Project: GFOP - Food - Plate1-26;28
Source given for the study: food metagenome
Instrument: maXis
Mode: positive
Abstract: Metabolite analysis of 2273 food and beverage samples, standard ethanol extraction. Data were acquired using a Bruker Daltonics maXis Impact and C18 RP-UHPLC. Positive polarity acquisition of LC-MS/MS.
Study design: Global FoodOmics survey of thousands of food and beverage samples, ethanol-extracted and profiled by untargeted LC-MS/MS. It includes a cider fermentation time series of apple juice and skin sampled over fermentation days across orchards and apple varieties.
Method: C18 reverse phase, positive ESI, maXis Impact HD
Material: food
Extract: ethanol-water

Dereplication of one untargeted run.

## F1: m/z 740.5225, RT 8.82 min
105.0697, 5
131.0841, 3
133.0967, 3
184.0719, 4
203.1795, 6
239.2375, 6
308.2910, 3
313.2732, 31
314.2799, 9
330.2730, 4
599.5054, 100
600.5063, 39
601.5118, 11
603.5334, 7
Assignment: Assigned ions: 603.5334 C39H71O4+, 313.2732 C19H37O3+. Lipid: PE 36:4 (C41H74NO8P, [M+H]+).

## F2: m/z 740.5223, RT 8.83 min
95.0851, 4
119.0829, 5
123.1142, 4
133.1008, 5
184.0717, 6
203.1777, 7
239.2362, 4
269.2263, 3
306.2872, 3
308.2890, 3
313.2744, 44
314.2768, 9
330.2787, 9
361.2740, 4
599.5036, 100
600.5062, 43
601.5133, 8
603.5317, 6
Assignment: Assigned ions: 599.5036 C39H67O4+, 330.2787 C22H36NO+. Composition C41H75NO8P+; not identified further. Likely class: Glycerophospholipids.

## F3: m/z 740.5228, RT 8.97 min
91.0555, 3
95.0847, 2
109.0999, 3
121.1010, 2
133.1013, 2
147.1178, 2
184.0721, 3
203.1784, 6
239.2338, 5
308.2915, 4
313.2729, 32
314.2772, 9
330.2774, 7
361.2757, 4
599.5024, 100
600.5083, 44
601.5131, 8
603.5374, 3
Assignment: Assigned ions: 599.5024 C39H67O4+, 330.2774 C22H36NO+, 313.2729 C19H37O3+, 203.1784 C15H23+. PE 36:4, C41H74NO8P, [M+H]+; phosphatidylethanolamine by its class-specific fragments.

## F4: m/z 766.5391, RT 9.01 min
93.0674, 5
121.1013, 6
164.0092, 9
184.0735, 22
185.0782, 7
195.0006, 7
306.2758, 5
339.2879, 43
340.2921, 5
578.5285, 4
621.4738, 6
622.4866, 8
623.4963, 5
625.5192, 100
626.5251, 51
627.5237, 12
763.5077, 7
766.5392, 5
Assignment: Main product ions: 626.5251 C37H73NO4P+, 625.5192 C41H69O4+, 339.2879 C21H39O3+, 164.0092 C4H7NO4P+. Composition C43H77NO8P+; not identified further. Likely class: Glycerophospholipids.

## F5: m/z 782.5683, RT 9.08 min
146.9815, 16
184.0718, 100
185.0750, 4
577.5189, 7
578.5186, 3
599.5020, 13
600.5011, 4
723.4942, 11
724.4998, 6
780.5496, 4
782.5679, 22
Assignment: Main product ions: 723.4942 C39H73NaO8P+, 146.9815 C2H5NaO4P+. Composition C42H82NNaO8P+; not identified further. Likely class: Glycerophospholipids.

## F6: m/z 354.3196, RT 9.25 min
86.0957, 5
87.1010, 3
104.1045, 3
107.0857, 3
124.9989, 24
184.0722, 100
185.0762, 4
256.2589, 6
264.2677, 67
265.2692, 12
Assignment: Not annotated.

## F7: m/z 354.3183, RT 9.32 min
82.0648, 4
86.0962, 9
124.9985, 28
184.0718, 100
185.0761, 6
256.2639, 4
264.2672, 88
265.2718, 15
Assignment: Not annotated.

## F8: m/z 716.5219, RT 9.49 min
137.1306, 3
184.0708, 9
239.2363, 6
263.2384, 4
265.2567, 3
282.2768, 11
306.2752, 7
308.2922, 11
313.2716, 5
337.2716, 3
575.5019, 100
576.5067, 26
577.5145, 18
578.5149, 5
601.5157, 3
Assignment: Assigned ions: 577.5145 C37H69O4+, 575.5019 C37H67O4+, 308.2922 C20H38NO+, 306.2752 C20H36NO+, 282.2768 C18H36NO+, 184.0708 C5H15NO4P+. Composition C39H75NO8P+; not identified further. Likely class: Glycerophospholipids.

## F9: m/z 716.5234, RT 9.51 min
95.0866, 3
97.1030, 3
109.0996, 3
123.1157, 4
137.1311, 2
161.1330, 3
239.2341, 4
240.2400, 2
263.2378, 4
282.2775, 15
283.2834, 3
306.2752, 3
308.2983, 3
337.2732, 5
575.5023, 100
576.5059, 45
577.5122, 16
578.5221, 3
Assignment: Assigned ions: 575.5023 C37H67O4+, 282.2775 C18H36NO+. Lipid: PE 34:2 (C39H74NO8P, [M+H]+).

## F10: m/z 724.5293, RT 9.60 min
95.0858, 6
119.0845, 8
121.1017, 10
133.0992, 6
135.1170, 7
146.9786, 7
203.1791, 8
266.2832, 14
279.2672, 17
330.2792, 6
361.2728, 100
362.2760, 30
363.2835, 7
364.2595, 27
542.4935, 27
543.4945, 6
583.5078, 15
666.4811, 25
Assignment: Peaks explained: 666.4811 C38H69NO6P+, 583.5078 C39H67O3+, 361.2728 C23H37O3+, 279.2672 C19H35O+, 266.2832 C18H36N+, 121.1017 C9H13+. Composition C41H75NO7P+; not identified further. Likely class: Glycerophospholipids.

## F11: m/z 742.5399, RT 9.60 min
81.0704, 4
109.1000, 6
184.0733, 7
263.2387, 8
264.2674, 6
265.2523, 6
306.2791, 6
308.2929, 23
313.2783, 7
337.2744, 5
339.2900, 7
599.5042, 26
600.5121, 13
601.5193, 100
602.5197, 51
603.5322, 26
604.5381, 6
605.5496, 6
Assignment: Assigned ions: 602.5197 C35H73NO4P+, 601.5193 C39H69O4+. Composition C41H77NO8P+; not identified further. Likely class: Glycerophospholipids.

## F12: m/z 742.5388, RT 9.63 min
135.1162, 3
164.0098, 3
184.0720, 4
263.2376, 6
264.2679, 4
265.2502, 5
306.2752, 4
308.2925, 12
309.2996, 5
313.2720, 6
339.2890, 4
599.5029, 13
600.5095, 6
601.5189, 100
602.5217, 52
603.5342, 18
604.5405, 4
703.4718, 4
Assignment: Main product ions: 602.5217 C35H73NO4P+, 601.5189 C39H69O4+. Level 3: PE 36:3 | C41H76NO8P | [M+H]+.

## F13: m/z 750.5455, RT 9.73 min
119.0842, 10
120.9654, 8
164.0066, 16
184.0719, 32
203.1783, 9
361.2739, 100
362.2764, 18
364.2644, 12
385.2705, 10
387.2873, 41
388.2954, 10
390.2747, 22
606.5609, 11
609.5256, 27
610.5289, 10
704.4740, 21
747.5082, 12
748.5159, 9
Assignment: Main product ions: 387.2873 C25H39O3+, 184.0719 C5H15NO4P+. Composition C43H77NO7P+; not identified further. Likely class: Glycerophospholipids.

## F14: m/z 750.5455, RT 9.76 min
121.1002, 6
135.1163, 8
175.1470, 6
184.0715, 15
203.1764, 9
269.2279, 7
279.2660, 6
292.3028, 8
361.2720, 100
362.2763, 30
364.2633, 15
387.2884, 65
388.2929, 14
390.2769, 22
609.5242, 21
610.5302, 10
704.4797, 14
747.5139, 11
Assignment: Peaks explained: 609.5242 C41H69O3+, 387.2884 C25H39O3+, 364.2633 C25H34NO+, 361.2720 C23H37O3+. Composition C43H77NO7P+; not identified further. Likely class: Glycerophospholipids.

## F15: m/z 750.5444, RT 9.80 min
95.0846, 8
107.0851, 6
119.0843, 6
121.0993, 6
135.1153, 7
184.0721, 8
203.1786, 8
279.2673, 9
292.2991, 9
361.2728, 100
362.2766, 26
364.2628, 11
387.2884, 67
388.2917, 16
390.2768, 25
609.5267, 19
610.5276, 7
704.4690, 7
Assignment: Fragment formulas: 387.2884 C25H39O3+, 364.2628 C25H34NO+, 361.2728 C23H37O3+, 279.2673 C19H35O+. Composition C43H77NO7P+; not identified further. Likely class: Glycerophospholipids.

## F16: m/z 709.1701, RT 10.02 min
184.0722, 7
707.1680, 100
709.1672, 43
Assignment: No annotation.

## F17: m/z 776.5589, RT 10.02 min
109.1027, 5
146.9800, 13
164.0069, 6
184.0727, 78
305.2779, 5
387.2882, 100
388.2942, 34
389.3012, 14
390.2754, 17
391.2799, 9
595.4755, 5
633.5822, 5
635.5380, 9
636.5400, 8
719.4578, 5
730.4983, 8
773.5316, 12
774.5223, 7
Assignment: Fragments: 389.3012 C25H41O3+, 387.2882 C25H39O3+, 184.0727 C5H15NO4P+. Composition C45H79NO7P+; not identified further. Likely class: Glycerophospholipids.

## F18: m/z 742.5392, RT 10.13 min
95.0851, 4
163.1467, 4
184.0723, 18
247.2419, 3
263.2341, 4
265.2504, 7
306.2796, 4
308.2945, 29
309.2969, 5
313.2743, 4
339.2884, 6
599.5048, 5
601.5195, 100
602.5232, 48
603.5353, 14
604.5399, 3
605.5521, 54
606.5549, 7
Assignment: Fragments: 603.5353 C39H71O4+, 601.5195 C39H69O4+, 308.2945 C20H38NO+, 184.0723 C5H15NO4P+. Composition C41H77NO8P+; not identified further. Likely class: Glycerophospholipids.

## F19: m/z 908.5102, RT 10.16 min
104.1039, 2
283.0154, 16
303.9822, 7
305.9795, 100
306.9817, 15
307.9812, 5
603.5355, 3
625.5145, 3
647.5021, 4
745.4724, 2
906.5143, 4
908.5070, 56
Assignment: Unknown.

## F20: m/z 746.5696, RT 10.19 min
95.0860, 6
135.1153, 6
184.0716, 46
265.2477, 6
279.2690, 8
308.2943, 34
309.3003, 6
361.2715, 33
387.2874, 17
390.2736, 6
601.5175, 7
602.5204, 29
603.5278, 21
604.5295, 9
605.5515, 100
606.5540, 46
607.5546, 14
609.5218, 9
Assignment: Peaks explained: 605.5515 C39H73O4+, 184.0716 C5H15NO4P+. Composition C41H81NO8P+; not identified further. Likely class: Glycerophospholipids.

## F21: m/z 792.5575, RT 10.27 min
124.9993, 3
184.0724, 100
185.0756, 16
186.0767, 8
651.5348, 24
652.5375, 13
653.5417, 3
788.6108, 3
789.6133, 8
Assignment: Main product ions: 652.5375 C39H75NO4P+, 651.5348 C43H71O4+, 184.0724 C5H15NO4P+. Composition C45H79NO8P+; not identified further. Likely class: Glycerophospholipids.

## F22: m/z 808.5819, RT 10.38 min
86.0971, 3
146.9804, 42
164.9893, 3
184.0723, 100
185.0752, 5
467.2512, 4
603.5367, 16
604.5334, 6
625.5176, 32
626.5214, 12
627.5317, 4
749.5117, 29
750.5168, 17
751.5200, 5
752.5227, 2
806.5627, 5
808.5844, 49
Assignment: Composition C44H84NNaO8P+; not identified further. Likely class: Glycerophospholipids. Another ion of the same compound would help confirm this.

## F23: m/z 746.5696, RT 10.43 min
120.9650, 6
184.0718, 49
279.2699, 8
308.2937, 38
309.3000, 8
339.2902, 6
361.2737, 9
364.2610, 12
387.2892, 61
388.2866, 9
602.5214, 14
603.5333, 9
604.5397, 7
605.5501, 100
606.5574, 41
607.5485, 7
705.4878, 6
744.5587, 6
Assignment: Assigned ions: 606.5574 C35H77NO4P+, 605.5501 C39H73O4+, 602.5214 C35H73NO4P+, 387.2892 C25H39O3+, 308.2937 C20H38NO+, 184.0718 C5H15NO4P+. Composition C41H81NO8P+; not identified further. Likely class: Glycerophospholipids.

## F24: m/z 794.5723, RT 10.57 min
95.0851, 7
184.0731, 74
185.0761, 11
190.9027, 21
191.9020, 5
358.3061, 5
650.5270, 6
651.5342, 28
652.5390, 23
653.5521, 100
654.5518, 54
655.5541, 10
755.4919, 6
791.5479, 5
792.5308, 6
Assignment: Fragments: 654.5518 C39H77NO4P+, 653.5521 C43H73O4+, 184.0731 C5H15NO4P+. Composition C45H81NO8P+; not identified further. Likely class: Glycerophospholipids.
